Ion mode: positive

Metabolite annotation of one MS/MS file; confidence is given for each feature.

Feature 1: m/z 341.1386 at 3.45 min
VERY STRONG, >50% at m/z 137.0605 [C8H9O2+], 227.0711 [C14H11O3+ (loss of C6H10O2)].
STRONG, 20-50% at m/z 184.0522 [C12H8O2+•], 187.0762 [C12H11O2+ (loss of C8H10O3)], 197.0593, 202.0780 [C16H10+•], 203.0855 [C16H11+ (loss of C4H10O5)], 205.0656 [C15H9O+ (loss of C5H12O4)], 211.0770 [C14H11O2+ (loss of C6H10O3)], 212.0470 [C13H8O3+•], 219.0805 [C16H11O+ (loss of C4H10O4)], 220.0880 [C16H12O+•], 231.0804 [C17H11O+ (loss of C3H10O4)], 240.0780 [C15H12O3+•], 247.0754 [C17H11O2+ (loss of C3H10O3)], 248.0830 [C17H12O2+•], 255.0660 [C15H11O4+ (loss of C5H10O)], 263.1073 [C18H15O2+ (loss of C2H6O3)], 270.0890 [C16H14O4+•], 271.0958, 291.1017 [C19H15O3+ (loss of CH6O2)].
MEDIUM, 5-20% at m/z 122.0374 [C7H6O2+•], 144.0574 [C10H8O+•], 168.0569 [C12H8O+•], 191.0860 [C15H11+ (loss of C5H10O5)], 213.0538, 256.0735 [C15H12O4+•], 276.0777 [C18H12O3+•].
Assignment: Ion formula C20H21O5+; adduct and structure open.

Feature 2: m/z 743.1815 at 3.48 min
VERY STRONG, >50% at m/z 163.0400 [C9H7O3+].
STRONG, 20-50% at m/z 287.0550 [C15H11O6+].
MEDIUM, 5-20% at m/z 135.0461, 145.0294 [C9H5O2+], 164.0432, 288.0594.
WEAK, <5% at m/z 117.0342, 181.0496, 307.0825 [C15H15O7+], 325.0909.
Assignment: Ion formula C35H35O18+; adduct and structure open. Likely class: Flavonoids.

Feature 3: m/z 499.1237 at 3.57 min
VERY STRONG, >50% at m/z 163.0397 [C9H7O3+ caffeoyl acylium].
STRONG, 20-50% at m/z 135.0448 [C8H7O2+ (*C=Cc1ccc(O)c(O)c1)], 145.0291 [C9H5O2+].
MEDIUM, 5-20% at m/z 89.0393 [C7H5+], 117.0341 [C8H5O+], 164.0427, 319.0823 [C16H15O7+ (loss of C9H8O4)].
WEAK, <5% at m/z 107.0491 [C7H7O+], 136.0486, 146.0310, 499.1219 [C25H23O11+ precursor].
Assignment: [M+H-H2O]+, C25H24O12, O=C(C=Cc1ccc(O)c(O)c1)OC1CC(O)(C(=O)O)CC(OC(=O)C=Cc2ccc(O)c(O)c2)C1O, Isochlorogenic acid A [level 2]. Class: Organic oxygen compounds > Organooxygen compounds.

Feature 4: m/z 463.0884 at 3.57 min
VERY STRONG, >50% at m/z 287.0572 [C15H11O6+ (loss of C6H8O6)].
STRONG, 20-50% at m/z 288.0590.
MEDIUM, 5-20% at m/z 85.0292 [C4H5O2+], 113.0244 [C5H5O3+], 121.0292 [C7H5O2+], 153.0194 [C7H5O4+], 165.0192 [C8H5O4+], 213.0557 [C13H9O3+], 287.1379.
WEAK, <5% at m/z 73.0292 [C3H5O2+], 95.0134 [C5H3O2+], 137.0242 [C7H5O3+], 141.0190 [C6H5O4+], 147.0448 [C9H7O2+], 157.0656 [C11H9O+], 231.0661 [C13H11O4+], 241.0506 [C14H9O4+], 258.0529, 259.0595, 287.2064, 287.2464, 287.3115, 288.1404, 289.0616, 463.0878 [C21H19O12+ precursor].
Assignment: [M+H]+, C21H18O12, O=C(O)C1OC(Oc2c(-c3ccc(O)cc3)oc3cc(O)cc(O)c3c2=O)C(O)C(O)C1O, Kaempferol 3-glucuronide [level 2] Stereochemistry is not determined. (Phenylpropanoids and polyketides > Flavonoids)

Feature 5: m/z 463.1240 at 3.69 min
VERY STRONG, >50% at m/z 287.0552 [C15H11O6+ (loss of C7H12O5)], 303.0513 [C15H11O7+ (loss of C7H12O4)].
STRONG, 20-50% at m/z 286.0432, 301.0718 [C16H13O6+ (loss of C6H10O5)].
MEDIUM, 5-20% at m/z 79.0510, 117.0338 [C8H5O+], 121.0315, 145.0285 [C9H5O2+], 153.0203 [C7H5O4+], 163.0403 [C9H7O3+], 165.0234, 169.0632, 177.0521, 183.0482, 185.0984 [C13H13O+], 186.0889, 189.0959, 202.9750, 216.9614, 229.0466, 233.0987 [C17H13O+], 257.0513 [C7H13O10+], 258.0598, 288.0558, 302.0724, 304.0533, 361.1647, 377.0053.
Assignment: Ion formula C22H23O11+; adduct and structure open. Likely class: Flavonoids.

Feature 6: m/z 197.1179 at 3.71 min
VERY STRONG, >50% at m/z 91.0553 [C7H7+ (loss of C4H10O3)], 96.9617, 105.0707 [C8H9+ (loss of C3H8O3)], 107.0862 [C8H11+ (loss of C3H6O3)], 133.1017 [C10H13+ (loss of CH2O2 + H2O)], 179.1069 [C11H15O2+ (loss of H2O)], 197.1178 [C11H17O3+ precursor].
STRONG, 20-50% at m/z 72.9381, 93.0705 [C7H9+ (loss of C4H8O3)], 117.9359, 135.1173 [C10H15+ (loss of CH2O3)], 161.0961 [C11H13O+ (loss of 2 H2O)].
MEDIUM, 5-20% at m/z 55.9348, 71.9301, 77.0388 [C6H5+ (loss of C5H12O3)], 79.0544 [C6H7+ (loss of C5H10O3)], 81.0704 [C6H9+ (loss of C5H8O3)], 89.9407, 95.0500 [C6H7O+ (loss of C5H10O2)], 108.0891, 113.9642, 116.9282, 119.0859 [C9H11+ (loss of C2H6O3)], 121.0666 [C8H9O+ (loss of C3H8O2)], 131.0855 [C10H11+ (loss of CH6O3)], 134.1049, 158.9610, 180.1105.
Assignment: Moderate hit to Loliolide, CC1(C)CC(O)CC2(C)OC(=O)C=C12; C11H16O3 as [M+H]+. The formula is firmer than the structure. (Organoheterocyclic compounds / Benzofurans)

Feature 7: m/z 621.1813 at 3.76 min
VERY STRONG, >50% at m/z 85.0291 [C4H5O2+], 171.0662 [C8H11O4+].
STRONG, 20-50% at m/z 83.0500 [C5H7O+], 111.0451 [C6H7O2+], 129.0560 [C6H9O3+], 287.0571 [C15H11O6+].
MEDIUM, 5-20% at m/z 86.0315, 127.0399 [C6H7O3+], 172.0692, 189.0770 [C8H13O5+], 288.0546, 329.0685 [C17H13O7+].
WEAK, <5% at m/z 67.0547, 71.0494, 112.0489, 130.0559, 145.0271, 153.0185, 165.0207, 177.0572, 213.0633, 283.0537, 299.0572, 353.0690.
Assignment: Ion formula C29H33O15+; adduct and structure open. Likely class: Flavonoids.

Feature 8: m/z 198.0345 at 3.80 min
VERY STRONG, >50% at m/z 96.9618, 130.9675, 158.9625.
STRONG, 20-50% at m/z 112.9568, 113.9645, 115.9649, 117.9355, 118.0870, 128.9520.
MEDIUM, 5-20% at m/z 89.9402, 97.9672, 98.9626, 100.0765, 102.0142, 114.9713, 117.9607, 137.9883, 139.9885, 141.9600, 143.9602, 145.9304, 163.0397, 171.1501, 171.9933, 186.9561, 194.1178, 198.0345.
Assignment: No confident match or formula.
